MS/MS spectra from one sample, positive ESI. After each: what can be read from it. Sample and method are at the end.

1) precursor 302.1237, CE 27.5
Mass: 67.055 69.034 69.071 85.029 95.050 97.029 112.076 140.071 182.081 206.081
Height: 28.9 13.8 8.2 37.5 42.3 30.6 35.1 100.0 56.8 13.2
label: [C5H7+] [C4H5O+] [C5H9+] [C4H5O2+] [C6H7O+] [C5H5O2+] [C6H10NO+] [C7H10NO2+] [C9H12NO3+] [C11H12NO3+ (loss of C2H8O4)]
Annotation: Ion formula C13H20NO7+; adduct and structure open. (p = 1.00).

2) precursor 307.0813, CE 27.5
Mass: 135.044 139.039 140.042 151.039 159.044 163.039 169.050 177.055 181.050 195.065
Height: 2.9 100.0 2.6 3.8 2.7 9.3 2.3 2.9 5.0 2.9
label: [C8H7O2+] [C7H7O3+] - [C8H7O3+] [C10H7O2+] [C9H7O3+] [C8H9O4+] [C10H9O3+] [C9H9O4+ (piece *C1Oc2cc(O)cc(O)c2CC1O)] [C10H11O4+]
Annotation: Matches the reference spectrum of Epigallocatechin. Formula C15H14O7, ion [M+H]+, structure Oc1cc(O)c2c(c1)OC(c1cc(O)c(O)c(O)c1)C(O)C2. (Phenylpropanoids and polyketides > Flavonoids).

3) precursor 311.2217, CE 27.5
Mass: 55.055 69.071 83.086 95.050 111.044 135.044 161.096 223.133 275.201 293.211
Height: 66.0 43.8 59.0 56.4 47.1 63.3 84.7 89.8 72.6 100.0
label: [C4H7+] [C5H9+] [C6H11+] [C6H7O+] [C6H7O2+] [C8H7O2+] [C11H13O+] [C13H19O3+ (loss of C5H12O)] [C18H27O2+ (loss of 2 H2O)] [C18H29O3+ (loss of H2O)]
Annotation: Ion formula C18H31O4+; adduct and structure open. (p = 0.99).

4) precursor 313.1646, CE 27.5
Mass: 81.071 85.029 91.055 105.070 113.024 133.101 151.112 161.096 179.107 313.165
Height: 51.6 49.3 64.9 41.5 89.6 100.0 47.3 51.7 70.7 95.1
label: [C6H9+] [C4H5O2+] [C7H7+] [C8H9+] [C5H5O3+] [C10H13+] [C10H15O+] [C11H13O+] [C11H15O2+] [C16H25O6+ precursor]
Annotation: Ion formula C16H25O6+; adduct and structure open. (p = 0.99).

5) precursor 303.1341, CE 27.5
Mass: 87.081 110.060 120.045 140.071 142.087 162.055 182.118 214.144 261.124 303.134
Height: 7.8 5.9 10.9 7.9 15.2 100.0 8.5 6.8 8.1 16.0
label: [C5H11O+] [C6H8NO+] [C7H6NO+] [C7H10NO2+] [C7H12NO2+] [C9H8NO2+] [C10H16NO2+] - [C14H17N2O3+ (loss of C2H2O)] [C16H19N2O4+ precursor]
Annotation: C16H19N2O4+ fits the precursor and fragments; [M+H]+ of C16H18N2O4. Structure not assigned.

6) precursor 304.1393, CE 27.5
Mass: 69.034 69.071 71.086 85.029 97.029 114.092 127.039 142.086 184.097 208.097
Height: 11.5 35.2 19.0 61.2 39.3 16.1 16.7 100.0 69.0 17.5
label: [C4H5O+] [C5H9+] [C5H11+] [C4H5O2+] [C5H5O2+] [C6H12NO+] [C6H7O3+] [C7H12NO2+] [C9H14NO3+] [C11H14NO3+ (loss of C2H8O4)]
Annotation: Ion formula C13H22NO7+; adduct and structure open. (p = 0.98).

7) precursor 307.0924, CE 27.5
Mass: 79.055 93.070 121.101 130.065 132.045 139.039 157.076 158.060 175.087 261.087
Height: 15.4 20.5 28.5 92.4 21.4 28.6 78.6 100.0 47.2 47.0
label: [C6H7+] [C7H9+] - [C9H8N+] [C8H6NO+] [C7H7O3+] [C10H9N2+] [C10H8NO+] [C10H11N2O+] [C13H13N2O4+ (loss of CH2O2)]
Annotation: Likely formula C14H14N2O6 ([M+H]+, ion C14H15N2O6+). (p = 0.93).

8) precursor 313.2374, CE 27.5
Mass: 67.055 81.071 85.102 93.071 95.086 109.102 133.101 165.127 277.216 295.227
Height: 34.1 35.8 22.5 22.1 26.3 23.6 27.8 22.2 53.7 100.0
label: [C5H7+] [C6H9+] [C6H13+] [C7H9+] [C7H11+] [C8H13+] [C10H13+] [C11H17O+] [C18H29O2+ (loss of 2 H2O)] [C18H31O3+ (loss of H2O)]
Annotation: Level 3: related to FA 18:3;O, with +H2O (+18.0106 Da). Ion formula C18H33O4+. The link is tentative.

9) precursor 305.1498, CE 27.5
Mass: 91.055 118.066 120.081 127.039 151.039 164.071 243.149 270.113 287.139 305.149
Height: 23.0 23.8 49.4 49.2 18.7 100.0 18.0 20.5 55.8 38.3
label: [C7H7+] [C8H8N+] [C8H10N+] [C6H7O3+] [C8H7O3+] [C9H10NO2+] [C15H19N2O+ (loss of CH2O3)] [C16H16NO3+ (loss of H2O + NH3)] [C16H19N2O3+ (loss of H2O)] [C16H21N2O4+ precursor]
Annotation: Ion formula C16H21N2O4+; adduct and structure open. (p = 0.99).

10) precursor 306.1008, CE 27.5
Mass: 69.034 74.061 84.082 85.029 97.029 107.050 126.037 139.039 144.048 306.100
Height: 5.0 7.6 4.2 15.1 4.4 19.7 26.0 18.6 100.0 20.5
label: [C4H5O+] [C3H8NO+] [C5H10N+] [C4H5O2+] [C5H5O2+] [C7H7O+] [C6H8NS+] [C7H7O3+] [C6H10NOS+] [C12H20NO6S+ precursor]
Annotation: Likely formula C12H19NO6S ([M+H]+, ion C12H20NO6S+). (p = 0.91).
Chance of each structure for C12H19NO6S [M+H]+: Cc1ncsc1CCOC1OC(CO)C(O)C(O)C1O (in silico), p=21%; Cc1csc(CCOC2OC(CO)C(O)C(O)C2O)n1, p=3%; none of these, p=76%

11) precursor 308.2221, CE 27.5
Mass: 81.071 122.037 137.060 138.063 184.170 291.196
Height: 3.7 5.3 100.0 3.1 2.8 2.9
label: [C6H9+] - [C8H9O2+] - [C11H22NO+] -
Annotation: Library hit: Dihydrocapsaicin; C18H29NO3; [M+H]+; COc1cc(CNC(=O)CCCCCCC(C)C)ccc1O. Ambiguous: n-vanillyldecanamide (CCCCCCCCCC(=O)NCc1ccc(O)c(OC)c1) fits too. Compound class: Benzenoids > Phenols. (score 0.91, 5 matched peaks).

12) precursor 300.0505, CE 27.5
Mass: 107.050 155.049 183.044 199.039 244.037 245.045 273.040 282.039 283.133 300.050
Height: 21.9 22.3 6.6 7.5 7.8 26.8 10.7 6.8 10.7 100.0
label: - [C11H7O+] [C12H7O2+] [C12H7O3+] [C13H8O5+•] [C13H9O5+ (loss of C2HNO)] [C14H9O6+ (loss of HCN)] [C15H8NO5+ (loss of H2O)] - [C15H10NO6+ precursor]
Annotation: Likely formula C15H9NO6 ([M+H]+, ion C15H10NO6+). (p = 0.79).

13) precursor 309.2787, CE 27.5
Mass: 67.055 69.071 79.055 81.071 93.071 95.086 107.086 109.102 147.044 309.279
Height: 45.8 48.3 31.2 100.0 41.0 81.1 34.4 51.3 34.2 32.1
label: [C5H7+] [C5H9+] [C6H7+] [C6H9+] [C7H9+] [C7H11+] [C8H11+] [C8H13+] - [C20H37O2+ precursor]
Annotation: Ion formula C20H37O2+; adduct and structure open. Likely class: Fatty Acyls. (p = 1.00).

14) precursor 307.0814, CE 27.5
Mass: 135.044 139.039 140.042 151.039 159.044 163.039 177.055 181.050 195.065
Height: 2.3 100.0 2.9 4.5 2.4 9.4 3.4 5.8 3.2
label: [C8H7O2+] [C7H7O3+] - [C8H7O3+] [C10H7O2+] [C9H7O3+] [C10H9O3+] [C9H9O4+ (piece *C1Oc2cc(O)cc(O)c2CC1O)] [C10H11O4+]
Annotation: [M+H]+ of Epigallocatechin (C15H14O7); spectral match. Oc1cc(O)c2c(c1)OC(c1cc(O)c(O)c(O)c1)C(O)C2 Stereochemistry is not determined. Compound class: Flavonoids.

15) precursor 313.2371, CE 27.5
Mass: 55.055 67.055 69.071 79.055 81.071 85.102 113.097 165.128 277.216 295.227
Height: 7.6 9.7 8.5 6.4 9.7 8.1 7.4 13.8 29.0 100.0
label: [C4H7+] [C5H7+] [C5H9+] [C6H7+] [C6H9+] [C6H13+] [C7H13O+] [C11H17O+] [C18H29O2+ (loss of 2 H2O)] [C18H31O3+ (loss of H2O)]
Annotation: Ion formula C18H33O4+; adduct and structure open. (p = 1.00).

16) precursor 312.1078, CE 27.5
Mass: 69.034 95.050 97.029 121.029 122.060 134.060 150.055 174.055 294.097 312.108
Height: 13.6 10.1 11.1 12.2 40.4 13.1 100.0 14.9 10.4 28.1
label: [C4H5O+] [C6H7O+] [C5H5O2+] [C7H5O2+] [C7H8NO+] [C8H8NO+] [C8H8NO2+] [C10H8NO2+] [C14H16NO6+ (loss of H2O)] [C14H18NO7+ precursor]
Annotation: Ion formula C14H18NO7+; adduct and structure open. (p = 1.00).

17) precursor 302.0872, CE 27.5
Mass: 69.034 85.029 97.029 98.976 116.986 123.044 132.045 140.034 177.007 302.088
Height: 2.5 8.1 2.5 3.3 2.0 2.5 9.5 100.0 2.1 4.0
label: - [C4H5O2+] - - - - [C8H6NO+] [C6H6NO3+] - [C12H16NO8+ precursor]
Annotation: Ion formula C12H16NO8+; adduct and structure open. (p = 1.00).

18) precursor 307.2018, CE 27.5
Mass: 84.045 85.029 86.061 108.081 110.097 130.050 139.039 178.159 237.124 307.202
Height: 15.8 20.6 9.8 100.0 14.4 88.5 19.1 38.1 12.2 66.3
label: [C4H6NO+] [C4H5O2+] [C4H8NO+] [C7H10N+] [C7H12N+] [C5H8NO3+] [C7H7O3+] [C12H20N+] [C12H17N2O3+ (loss of C5H10)] [C17H27N2O3+ precursor]
Annotation: Formula only (level 4): C17H26N2O3, [M+H]+.

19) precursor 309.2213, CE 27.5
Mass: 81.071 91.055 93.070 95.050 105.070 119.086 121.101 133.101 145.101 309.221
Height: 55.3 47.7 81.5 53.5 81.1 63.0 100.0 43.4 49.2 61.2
label: [C6H9+] [C7H7+] [C7H9+] [C6H7O+] [C8H9+] [C9H11+] [C9H13+] [C10H13+] [C11H13+] [C22H29O+ precursor]
Annotation: Ion formula C22H29O+; adduct and structure open. (p = 0.97).
Chance of each structure: CC(C=CC=C(C)C=CC1C(C)=CC(O)CC1(C)C)=CC=CC=O as [M+H-H2O]+, p=19%; CC(C=CC=C(C)C=CC=CC1=C(C)C=CCC1(C)C)=CC=O as [M+H]+, p=11%; 2,6,11,15-tetramethyloctadeca-2,4,6,8,10,12,14,16-octaenal, CC=CC(C)=CC=CC(C)=CC=CC=C(C)C=CC=C(C)C=O as [M+H]+, p=4%; none of these, p=66%

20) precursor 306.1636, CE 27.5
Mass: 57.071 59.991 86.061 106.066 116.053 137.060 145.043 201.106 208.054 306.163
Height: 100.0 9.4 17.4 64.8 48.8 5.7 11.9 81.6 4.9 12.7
label: [C4H9+ (piece *C(C)(C)C)] [CH2NS+] [C4H8NO+] [C7H8N+] [C5H10NS+] - [C5H9N2OS+] [C9H17N2OS+] [C9H10N3OS+ (loss of C7H14)] [C16H24N3OS+ precursor]
Annotation: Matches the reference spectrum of buprofezin. Formula C16H23N3OS, ion [M+H]+, structure C1SC(=NC(C)(C)C)N(C(C)C)C(=O)N1c1ccccc1.

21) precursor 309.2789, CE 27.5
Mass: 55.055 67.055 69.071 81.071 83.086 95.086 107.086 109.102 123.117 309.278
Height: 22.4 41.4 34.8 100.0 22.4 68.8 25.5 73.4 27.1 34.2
label: [C4H7+] [C5H7+] [C5H9+] [C6H9+] [C6H11+] [C7H11+] [C8H11+] [C8H13+] [C9H15+] [C20H37O2+ precursor]
Annotation: Ion formula C20H37O2+; adduct and structure open. Likely class: Fatty Acyls. (p = 1.00).

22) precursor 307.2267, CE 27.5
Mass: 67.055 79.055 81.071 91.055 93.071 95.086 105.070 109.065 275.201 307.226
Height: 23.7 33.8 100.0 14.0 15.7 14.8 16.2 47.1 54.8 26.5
label: [C5H7+] [C6H7+] [C6H9+] [C7H7+] [C7H9+] [C7H11+] [C8H9+] [C7H9O+] [C18H27O2+ (loss of CH4O)] [C19H31O3+ precursor]
Annotation: Ion formula C19H31O3+; adduct and structure open. (p = 1.00).

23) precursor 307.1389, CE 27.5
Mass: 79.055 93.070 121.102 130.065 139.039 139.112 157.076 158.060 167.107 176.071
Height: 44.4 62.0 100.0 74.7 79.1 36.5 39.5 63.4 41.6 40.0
label: [C6H7+] [C7H9+] [C9H13+] - [C7H7O3+] [C9H15O+] - - [C10H15O2+] -
Annotation: Likely formula C13H22O8 ([M+H]+, ion C13H23O8+). (p = 0.96).

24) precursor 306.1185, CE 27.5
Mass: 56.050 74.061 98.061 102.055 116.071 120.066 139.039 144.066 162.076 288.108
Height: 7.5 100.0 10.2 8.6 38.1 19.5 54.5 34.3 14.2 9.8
label: [C3H6N+] [C3H8NO+] [C5H8NO+] [C4H8NO2+] [C5H10NO2+] [C4H10NO3+] [C7H7O3+] [C6H10NO3+] [C6H12NO4+] [C12H18NO7+ (loss of H2O)]
Annotation: Ion formula C12H20NO8+; adduct and structure open. (p = 1.00).

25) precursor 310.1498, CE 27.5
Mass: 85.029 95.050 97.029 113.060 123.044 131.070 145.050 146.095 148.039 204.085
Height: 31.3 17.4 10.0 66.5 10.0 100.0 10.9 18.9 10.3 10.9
label: [C4H5O2+] [C6H7O+] [C5H5O2+] [C6H9O2+] [C7H7O2+] [C6H11O3+] [C6H9O4+] - - -
Annotation: Likely formula C12H20O8 ([M+NH4]+, ion C12H24NO8+). (p = 0.94).

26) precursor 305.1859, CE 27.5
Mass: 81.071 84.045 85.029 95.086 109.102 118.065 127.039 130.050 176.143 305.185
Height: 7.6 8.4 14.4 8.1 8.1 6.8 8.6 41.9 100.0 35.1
label: [C6H9+] [C4H6NO+] [C4H5O2+] [C7H11+] [C8H13+] [C8H8N+] [C6H7O3+] [C5H8NO3+] [C12H18N+] [C17H25N2O3+ precursor]
Annotation: Likely formula C17H24N2O3 ([M+H]+, ion C17H25N2O3+). Likely class: Carboxylic acids and derivatives. (p = 0.83).
Chance of each structure for C17H24N2O3 [M+H]+: NC(CCC(=O)Nc1ccc(C2CCCCC2)cc1)C(=O)O (in silico), p=13%; none of these, p=87%

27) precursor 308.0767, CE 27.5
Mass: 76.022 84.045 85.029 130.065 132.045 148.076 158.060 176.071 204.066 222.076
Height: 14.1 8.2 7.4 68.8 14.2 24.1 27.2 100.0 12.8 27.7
label: - [C4H6NO+] [C4H5O2+] [C9H8N+] [C8H6NO+] [C9H10NO+] [C10H8NO+] [C10H10NO2+] [C11H10NO3+] [C11H12NO4+ (loss of C3H2O3)]
Annotation: Likely formula C14H13NO7 ([M+H]+, ion C14H14NO7+). (p = 0.87).

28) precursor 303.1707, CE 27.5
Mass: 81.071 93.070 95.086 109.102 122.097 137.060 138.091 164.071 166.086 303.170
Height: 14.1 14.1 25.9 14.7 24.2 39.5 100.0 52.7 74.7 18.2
label: [C6H9+] [C7H9+] [C7H11+] [C8H13+] [C8H12N+] [C8H9O2+] [C8H12NO+] [C9H10NO2+] [C9H12NO2+] [C17H23N2O3+ precursor]
Annotation: Likely formula C17H22N2O3 ([M+H]+, ion C17H23N2O3+). (p = 0.78).

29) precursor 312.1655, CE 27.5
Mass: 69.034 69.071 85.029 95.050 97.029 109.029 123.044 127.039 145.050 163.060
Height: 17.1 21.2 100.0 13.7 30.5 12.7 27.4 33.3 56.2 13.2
label: [C4H5O+] [C5H9+] [C4H5O2+] [C6H7O+] [C5H5O2+] [C6H5O2+] [C7H7O2+] [C6H7O3+] [C6H9O4+] [C6H11O5+]
Annotation: Likely formula C12H22O8 ([M+NH4]+, ion C12H26NO8+). (p = 0.95).

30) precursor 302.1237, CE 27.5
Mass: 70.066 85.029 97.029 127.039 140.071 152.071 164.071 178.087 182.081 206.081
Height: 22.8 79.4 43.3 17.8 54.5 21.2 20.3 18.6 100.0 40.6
label: [C4H8N+] [C4H5O2+] [C5H5O2+] [C6H7O3+] [C7H10NO2+] [C8H10NO2+] [C9H10NO2+] [C10H12NO2+] [C9H12NO3+] [C11H12NO3+ (loss of C2H8O4)]
Annotation: Likely formula C13H19NO7 ([M+H]+, ion C13H20NO7+). (p = 0.97).
Chance of each structure for C13H19NO7 [M+H]+: CCC1=C(C)C(=O)N(C2OC(CO)C(O)C(O)C2O)C1=O, p=35%; none of these, p=65%

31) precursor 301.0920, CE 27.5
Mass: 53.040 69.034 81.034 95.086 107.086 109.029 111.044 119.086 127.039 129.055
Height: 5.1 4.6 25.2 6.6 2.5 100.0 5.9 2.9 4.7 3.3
label: [C4H5+] [C4H5O+] [C5H5O+] [C7H11+] - [C6H5O2+] [C6H7O2+] - [C6H7O3+] -
Annotation: Likely formula C13H16O8 ([M+H]+, ion C13H17O8+). (p = 0.94).
Chance of each structure for C13H16O8 [M+H]+: O=Cc1ccc(COC(=O)C2(O)CC(O)C(O)C(O)C2)o1 (in silico), p=13%; O=Cc1ccc(COC2CC(O)(C(=O)O)CC(O)C2O)o1 (in silico), p=7%; none of these, p=80%

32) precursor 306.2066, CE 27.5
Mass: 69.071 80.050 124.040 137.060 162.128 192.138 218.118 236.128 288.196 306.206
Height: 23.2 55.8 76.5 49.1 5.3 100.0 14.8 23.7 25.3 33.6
label: [C5H9+] [C5H6N+] [C6H6NO2+] [C8H9O2+] [C11H16N+] [C12H18NO+] [C13H16NO2+ (loss of C5H12O)] [C13H18NO3+ (loss of C5H10)] [C18H26NO2+ (loss of H2O)] [C18H28NO3+ precursor]
Annotation: Ion formula C18H28NO3+; adduct and structure open. (p = 0.99).

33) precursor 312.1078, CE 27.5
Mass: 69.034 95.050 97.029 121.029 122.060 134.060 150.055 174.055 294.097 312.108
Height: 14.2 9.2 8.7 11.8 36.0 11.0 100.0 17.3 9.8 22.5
label: [C4H5O+] [C6H7O+] [C5H5O2+] [C7H5O2+] [C7H8NO+] [C8H8NO+] [C8H8NO2+] [C10H8NO2+] - [C14H18NO7+ precursor]
Annotation: Ion formula C14H18NO7+; adduct and structure open. (p = 1.00).

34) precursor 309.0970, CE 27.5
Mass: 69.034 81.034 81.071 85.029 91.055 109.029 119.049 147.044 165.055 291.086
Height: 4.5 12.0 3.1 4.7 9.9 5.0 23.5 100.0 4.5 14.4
label: [C4H5O+] [C5H5O+] - [C4H5O2+] [C7H7+] [C6H5O2+] [C8H7O+] [C9H7O2+] [C9H9O3+] [C15H15O6+ (loss of H2O)]
Annotation: Ion formula C15H17O7+; adduct and structure open. Likely class: Cinnamic acids and derivatives. (p = 1.00).

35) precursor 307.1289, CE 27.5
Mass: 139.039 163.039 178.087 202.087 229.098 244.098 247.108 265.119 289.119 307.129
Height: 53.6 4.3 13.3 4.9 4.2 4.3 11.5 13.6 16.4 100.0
label: [C7H7O3+] [C9H7O3+] [C10H12NO2+] [C12H12NO2+] [C13H13N2O2+ (loss of C2H6O3)] [C14H14NO3+ (loss of CH5NO2)] [C13H15N2O3+ (loss of C2H4O2)] [C13H17N2O4+ (loss of C2H2O)] [C15H17N2O4+ (loss of H2O)] [C15H19N2O5+ precursor]
Annotation: Ion formula C15H19N2O5+; adduct and structure open. (p = 0.92).

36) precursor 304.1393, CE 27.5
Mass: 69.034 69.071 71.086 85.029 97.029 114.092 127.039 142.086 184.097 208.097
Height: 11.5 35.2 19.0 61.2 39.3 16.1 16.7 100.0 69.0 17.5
label: [C4H5O+] [C5H9+] [C5H11+] [C4H5O2+] [C5H5O2+] [C6H12NO+] [C6H7O3+] [C7H12NO2+] [C9H14NO3+] [C11H14NO3+ (loss of C2H8O4)]
Annotation: Ion formula C13H22NO7+; adduct and structure open. (p = 0.98).

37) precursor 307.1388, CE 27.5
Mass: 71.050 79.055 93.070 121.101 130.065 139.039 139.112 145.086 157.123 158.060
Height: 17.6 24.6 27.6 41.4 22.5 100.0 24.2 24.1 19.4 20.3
label: [C4H7O+] [C6H7+] [C7H9+] [C9H13+] - [C7H7O3+] [C9H15O+] [C7H13O3+] [C9H17O2+] -
Annotation: Likely formula C13H22O8 ([M+H]+, ion C13H23O8+). (p = 0.94).

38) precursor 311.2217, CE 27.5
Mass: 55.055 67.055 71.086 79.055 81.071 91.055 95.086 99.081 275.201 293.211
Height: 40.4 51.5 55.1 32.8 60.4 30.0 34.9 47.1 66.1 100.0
label: [C4H7+] [C5H7+] [C5H11+] [C6H7+] [C6H9+] [C7H7+] [C7H11+] [C6H11O+] [C18H27O2+ (loss of 2 H2O)] [C18H29O3+ (loss of H2O)]
Annotation: Ion formula C18H31O4+; adduct and structure open. (p = 1.00).

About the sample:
Source given for the study: Macadamia ternifolia
Acquired on: Q Exactive
Title: Reference metabolome of Macadamia ternifolia, several tissues, redundant spectra removed
